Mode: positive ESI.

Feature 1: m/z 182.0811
MAIN PEAKS:
91.0546 [C7H7+]; 119.0493 [C8H7O+]; 123.0442 [C7H7O2+]; 136.0757 [C8H10NO+]; 147.0440 [C9H7O2+]; 165.0546 [C9H9O3+]
OTHER PEAKS:
95.0496 [C6H7O+]; 137.0458; 182.0804 [C9H12NO3+ (precursor)]
Which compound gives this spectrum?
Ion formula C9H12NO3+; adduct and structure open. Likely class: Carboxylic acids and derivatives. Retention time: 0.8 min.

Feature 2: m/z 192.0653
MAIN PEAKS:
94.0655 [C6H8N+]; 132.0444 [C8H6NO+]; 146.0600 [C9H8NO+]; 150.0549 [C8H8NO2+]; 174.0549 [C10H8NO2+]
OTHER PEAKS:
99.0080 [C4H3O3+]; 104.0498 [C7H6N+]; 118.0652 [C8H8N+]; 164.0705; 192.0655 [C10H10NO3+ (precursor)]
Best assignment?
Ion C10H10NO3+, likely [M+H]+ of C10H9NO3; structure open. Retention time: 0.6 min.

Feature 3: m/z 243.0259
MAIN PEAKS:
69.0341 [C4H5O+]; 85.0289 [C4H5O2+]; 98.9846 [H4O4P+]; 109.0287 [C6H5O2+]; 127.0392 [C6H7O3+]; 127.0504
OTHER PEAKS:
81.0340 [C5H5O+]; 86.0968; 97.0289 [C5H5O2+]; 99.0444 [C5H7O2+]
Annotation?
Ion formula C6H12O8P+; adduct and structure open. Likely class: Organooxygen compounds. Retention time: 0.6 min.

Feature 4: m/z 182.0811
MAIN PEAKS:
91.0546 [C7H7+]; 119.0493 [C8H7O+]; 123.0442 [C7H7O2+]; 136.0757 [C8H10NO+]; 147.0440 [C9H7O2+]; 165.0546 [C9H9O3+]
OTHER PEAKS:
95.0495 [C6H7O+]; 182.0811 [C9H12NO3+ (precursor)]
Annotation?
Ion formula C9H12NO3+; adduct and structure open. Likely class: Carboxylic acids and derivatives. Retention time: 0.3 min.

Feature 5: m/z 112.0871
MAIN PEAKS:
95.0607 [C5H7N2+]; 112.0871 [C5H10N3+ (precursor)]
OTHER PEAKS:
68.0501; 69.0454; 83.0609 [C4H7N2+]; 84.0812; 95.0244
What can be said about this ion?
Ion formula C5H10N3+; adduct and structure open. Likely class: Organonitrogen compounds. Retention time: 0.3 min.

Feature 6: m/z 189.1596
MAIN PEAKS:
60.0815 [C3H10N+]; 70.0657 [C4H8N+]; 72.0814 [C4H10N+]; 84.0812 [C5H10N+]; 130.0863 [C6H12NO2+]; 189.1596 [C9H21N2O2+ (precursor)]
OTHER PEAKS:
86.0969 [C5H12N+]; 116.0708 [C5H10NO2+]; 126.0915 [C7H12NO+]; 184.0126
What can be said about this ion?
Ion formula C9H21N2O2+; adduct and structure open. Likely class: Carboxylic acids and derivatives. Retention time: 0.3 min.

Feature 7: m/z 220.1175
MAIN PEAKS:
90.0554 [C3H8NO2+]; 116.0345 [C4H6NO3+ from *C(=O)NCCC(=O)O]; 124.0758 [C7H10NO+]; 184.0969 [C9H14NO3+]; 202.1074 [C9H16NO4+]; 220.1178 [C9H18NO5+ (precursor)]
OTHER PEAKS:
72.0450 [C3H6NO+]; 85.0653 [C5H9O+]; 98.0240 [C4H4NO2+]; 103.0758 [C5H11O2+ from *C(O)C(C)(C)CO]
What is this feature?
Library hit: pantothenic acid; C9H17NO5; [M+H]+; CC(C)(CO)C(O)C(=O)NCCC(=O)O. Belongs to Organic oxygen compounds / Organooxygen compounds. Retention time: 0.5 min.

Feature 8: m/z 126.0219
MAIN PEAKS:
84.9602; 108.0116 [C2H6NO2S+]; 109.0762; 126.0220 [C2H8NO3S+ (precursor)]
OTHER PEAKS:
80.0500; 84.0448; 98.0604; 102.9706; 108.0447; 108.9956 [C2H5O3S+]
Identity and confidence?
C2H7NO3S, seen as [M+H]+; assigned to Taurine, NCCS(=O)(=O)O. Likely class: Organic sulfonic acids and derivatives. Retention time: 0.6 min.
Candidates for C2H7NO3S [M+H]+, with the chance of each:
- Taurine, NCCS(=O)(=O)O (0.97)
- not listed (0.03)

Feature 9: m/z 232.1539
MAIN PEAKS:
85.0288 [C4H5O2+]; 232.1541 [C11H22NO4+ (precursor)]
OTHER PEAKS:
60.0815 [C3H10N+]; 129.0282; 173.0807 [C8H13O4+]
What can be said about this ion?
[M+H]+ of CAR 4:0, C11H21NO4 (rule-based lipid annotation). The spectrum gives chain length, not branching or attachment site. Retention time: 0.5 min.

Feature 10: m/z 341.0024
MAIN PEAKS:
81.0339 [C5H5O+]; 98.9845 [H4O4P+]; 109.0287 [C6H5O2+]; 127.0391 [C6H7O3+]; 188.0705; 205.0971; 207.0052; 322.9924 [C6H13O11P2+]
OTHER PEAKS:
146.0603; 304.9814 [C6H11O10P2+]
Which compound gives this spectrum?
Level 2: Fosfructose | C6H14O12P2 | [M+H]+ | O=P(O)(O)OCC1OC(O)(COP(=O)(O)O)C(O)C1O A positional isomer or stereoisomer could give the same spectrum. Class: Organic oxygen compounds > Organooxygen compounds. Retention time: 0.7 min.

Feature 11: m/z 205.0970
MAIN PEAKS:
118.0653 [C8H8N+]; 144.0808 [C10H10N+]; 146.0600 [C9H8NO+]; 188.0706 [C11H10NO2+]
OTHER PEAKS:
85.0289; 86.0322; 132.0809 [C9H10N+]; 143.0729; 159.0916 [C10H11N2+]; 170.0601 [C11H8NO+]
What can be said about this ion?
[M+H]+ of Tryptophan (C11H12N2O2); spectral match. NC(Cc1c[nH]c2ccccc12)C(=O)O Alternative with the same formula: O=C(O)CNCc1c[nH]c2ccccc12. Compound class: Organoheterocyclic compounds > Indoles and derivatives. Retention time: 0.7 min.

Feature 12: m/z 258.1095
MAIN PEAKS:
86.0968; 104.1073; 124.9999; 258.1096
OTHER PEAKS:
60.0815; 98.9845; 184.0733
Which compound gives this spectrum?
No annotation. Retention time: 0.7 min.

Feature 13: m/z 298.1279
MAIN PEAKS:
87.0319; 91.0545 [C7H7+]; 120.0809 [C8H10N+]; 130.0651 [C9H8N+]; 131.0582; 132.0808 [C9H10N+]; 166.0726; 234.1122 [C13H16NO3+]; 262.1070 [C14H16NO4+]; 280.1175 [C14H18NO5+]
Which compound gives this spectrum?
Ion C14H20NO6+, likely [M+H]+ of C14H19NO6; structure open. Likely class: Carboxylic acids and derivatives. Retention time: 0.7 min.
Candidates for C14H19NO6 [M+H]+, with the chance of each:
- O=C(O)C(Cc1ccccc1)NCC1(O)OCC(O)C1O (0.24)
- O=C(O)C(Cc1ccccc1)NCC(=O)C(O)C(O)CO (0.19)
- not listed (0.57)

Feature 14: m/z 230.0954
MAIN PEAKS:
60.0815 [C3H10N+ protonated trimethylamine]; 127.0325 [C5H7N2S+]; 186.1059 [C8H16N3S+]; 230.0955 [C9H16N3O2S+ (precursor)]
OTHER PEAKS:
67.0423; 68.0501 [C4H6N+]; 69.0579; 70.0657; 86.0063 [C3H4NS+]; 100.0218 [C4H6NS+]
Which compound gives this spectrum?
Putatively Ergothioneine (C9H15N3O2S, [M+H]+): C[N+](C)(C)C(Cc1c[nH]c(=S)[nH]1)C(=O)[O-]. Class: Organic acids and derivatives / Carboxylic acids and derivatives. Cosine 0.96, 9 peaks. Retention time: 0.3 min.

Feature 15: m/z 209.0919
MAIN PEAKS:
74.0242 [C2H4NO2+]; 94.0655 [C6H8N+ from *c1ccccc1N]; 118.0652 [C8H8N+]; 120.0445 [C7H6NO+ from *C(=O)c1ccccc1N]; 136.0757 [C8H10NO+ from *CC(=O)c1ccccc1N]; 146.0600 [C9H8NO+]; 150.0549 [C8H8NO2+]; 174.0548 [C10H8NO2+]; 192.0654 [C10H10NO3+]
OTHER PEAKS:
99.0079 [C4H3O3+]
What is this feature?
Neutral formula C10H12N2O3 ([M+H]+); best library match Kynurenine, SMILES Nc1ccccc1C(=O)CC(N)C(=O)O. Class: Organic oxygen compounds > Organooxygen compounds. Retention time: 0.3 min.

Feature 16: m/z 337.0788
MAIN PEAKS:
81.0340 [C5H5O+]
OTHER PEAKS:
69.0343 [C4H5O+]; 70.0657 [C4H8N+]; 99.0445; 113.0002 [CH6O4P+]; 120.0811 [C8H10N+]; 127.0503 [C5H7N2O2+]; 177.1029; 225.0875 [C10H13N2O4+]; 267.8823
Identity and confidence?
Ion C11H18N2O8P+, likely [M+H]+ of C11H17N2O8P; structure open. Retention time: 0.8 min.
Candidates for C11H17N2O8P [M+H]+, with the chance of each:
- COP(=O)(O)OC1CC(n2cc(C)c(=O)[nH]c2=O)OC1CO (0.45)
- Cc1cn(C2CC(OCP(=O)(O)O)C(CO)O2)c(=O)[nH]c1=O (0.03)
- not listed (0.52)

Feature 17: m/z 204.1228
MAIN PEAKS:
85.0289 [C4H5O2+]; 204.1230 [C9H18NO4+ (precursor)]
OTHER PEAKS:
60.0451; 60.0815 [C3H10N+]; 138.0549; 144.1017; 145.0495 [C6H9O4+]; 158.1175
What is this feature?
Ion formula C9H18NO4+; adduct and structure open. Likely class: Carboxylic acids and derivatives. Retention time: 0.6 min.

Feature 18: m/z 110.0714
MAIN PEAKS:
83.0609 [C4H7N2+]; 93.0451 [C5H5N2+]; 105.0036; 110.0716 [C5H8N3+ (precursor)]
OTHER PEAKS:
56.0502 [C3H6N+]; 68.9827; 81.0451 [C4H5N2+]; 82.0656; 86.9932; 100.0247
What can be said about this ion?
Ion C5H8N3+, likely [M+H]+ of C5H7N3; structure open. Retention time: 0.3 min.

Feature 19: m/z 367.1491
MAIN PEAKS:
144.0807 [C10H10N+]; 156.0807 [C11H10N+]; 170.0599 [C11H8NO+]; 182.0601 [C12H8NO+]; 184.0755 [C12H10NO+]; 202.0861 [C12H12NO2+]; 229.0969 [C13H13N2O2+]; 230.0809 [C13H12NO3+]; 247.1072 [C13H15N2O3+]; 367.1494 [C17H23N2O7+ (precursor)]
What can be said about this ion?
Formula C17H22N2O7 ([M+H]+), rings plus double bonds: 8. No structure assigned. Retention time: 0.6 min.

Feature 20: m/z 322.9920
MAIN PEAKS:
81.0340 [C5H5O+]; 98.9846 [H4O4P+]; 109.0286 [C6H5O2+]; 127.0391 [C6H7O3+]; 207.0051; 322.9927 [C6H13O11P2+ (precursor)]
OTHER PEAKS:
67.0184 [C4H3O+]; 99.0445 [C5H7O2+]; 136.0618; 304.9821 [C6H11O10P2+]
Identity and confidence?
Ion formula C6H13O11P2+; adduct and structure open. Likely class: Organooxygen compounds. Retention time: 0.8 min.
Candidates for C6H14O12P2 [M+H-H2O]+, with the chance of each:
- Fosfructose, O=P(O)(O)OCC1OC(O)(COP(=O)(O)O)C(O)C1O (0.30)
- 1,6-di-O-phosphono-fructose, O=C(COP(=O)(O)O)C(O)C(O)C(O)COP(=O)(O)O (0.07)
- not listed (0.63)

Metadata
Species: Golden Syrian hamster
Mass spectrometer: Q Exactive Plus
Preparation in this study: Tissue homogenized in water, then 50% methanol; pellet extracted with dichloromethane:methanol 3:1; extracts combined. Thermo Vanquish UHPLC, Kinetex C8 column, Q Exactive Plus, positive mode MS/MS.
Sample metadata: material: spleen; treatment: antibiotics; method: C8 column, positive mode, Q Exactive Plus; health: infected with Leishmania donovani
Project: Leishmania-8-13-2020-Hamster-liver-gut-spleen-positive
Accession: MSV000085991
